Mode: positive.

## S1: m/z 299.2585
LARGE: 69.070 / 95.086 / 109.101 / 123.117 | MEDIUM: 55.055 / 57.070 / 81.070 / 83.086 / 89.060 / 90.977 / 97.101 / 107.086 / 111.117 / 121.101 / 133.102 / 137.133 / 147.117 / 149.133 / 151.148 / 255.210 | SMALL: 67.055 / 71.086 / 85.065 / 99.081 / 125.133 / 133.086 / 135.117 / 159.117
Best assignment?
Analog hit: FA 18:2 | [M+H]+ | delta +18.0106 | +H2O. That gives C18H35O3+. The scaffold is a hypothesis. RT 5.5 min.
Annotated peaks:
151.148 C11H19+
149.133 C11H17+
147.117 C11H15+
137.133 C10H17+
135.117 C10H15+
133.102 C10H13+
125.133 C9H17+
123.117 C9H15+
111.117 C8H15+
109.101 C8H13+
107.086 C8H11+
99.081 C6H11O+
97.101 C7H13+
95.086 C7H11+
85.065 C5H9O+
83.086 C6H11+
81.070 C6H9+
71.086 C5H11+
69.070 C5H9+
67.055 C5H7+
57.070 C4H9+

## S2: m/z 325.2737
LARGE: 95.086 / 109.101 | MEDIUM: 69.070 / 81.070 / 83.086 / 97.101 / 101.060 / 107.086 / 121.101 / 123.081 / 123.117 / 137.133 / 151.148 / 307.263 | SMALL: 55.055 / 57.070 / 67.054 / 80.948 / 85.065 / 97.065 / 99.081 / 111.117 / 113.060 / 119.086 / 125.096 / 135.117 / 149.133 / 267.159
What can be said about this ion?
The ion is C20H37O3+. RT 5.7 min.
Annotated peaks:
307.263 C20H35O2+ loss of H2O
151.148 C11H19+
149.133 C11H17+
137.133 C10H17+
135.117 C10H15+
125.096 C8H13O+
123.117 C9H15+
119.086 C9H11+
113.060 C6H9O2+
111.117 C8H15+
109.101 C8H13+
107.086 C8H11+
101.060 C5H9O2+
99.081 C6H11O+
97.101 C7H13+
97.065 C6H9O+
95.086 C7H11+
85.065 C5H9O+
83.086 C6H11+
81.070 C6H9+
69.070 C5H9+
67.054 C5H7+
57.070 C4H9+
55.055 C4H7+

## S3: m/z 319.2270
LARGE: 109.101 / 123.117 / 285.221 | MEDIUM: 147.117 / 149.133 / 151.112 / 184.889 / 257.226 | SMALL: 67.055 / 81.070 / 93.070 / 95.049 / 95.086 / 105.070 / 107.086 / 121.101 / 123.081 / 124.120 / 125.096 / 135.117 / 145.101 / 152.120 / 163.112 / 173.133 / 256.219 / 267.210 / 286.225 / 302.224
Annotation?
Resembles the [M+H]+ spectrum of 7-ethenyl-1,4a,7-trimethyl-3,4,4b,5,6,9,10,10a-octahydro-2H-phenanthrene-1-carboxylic acid (C=CC1(C)C=C2CCC3C(C)(C(=O)O)CCCC3(C)C2CC1, m/z 303.2319); the precursor differs by +O. Likely C20H30O3, observed as [M+H]+. The link is tentative. RT 5.9 min.
Annotated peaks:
257.226 C19H29+ loss of CH2O3
173.133 C13H17+
163.112 C11H15O+
151.112 C10H15O+
149.133 C11H17+
147.117 C11H15+
145.101 C11H13+
135.117 C10H15+
125.096 C8H13O+
123.117 C9H15+
109.101 C8H13+
107.086 C8H11+
105.070 C8H9+
95.086 C7H11+
95.049 C6H7O+
93.070 C7H9+
81.070 C6H9+
67.055 C5H7+

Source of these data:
Species: Mus musculus
Acquired on: Q Exactive
Study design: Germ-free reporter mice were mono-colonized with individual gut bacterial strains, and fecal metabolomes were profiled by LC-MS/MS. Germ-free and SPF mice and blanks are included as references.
Treatment: mono-colonized with Collinsella aerofaciens
Material: feces
Dataset: Mono-Colonized GF Reporter Mice
Accession: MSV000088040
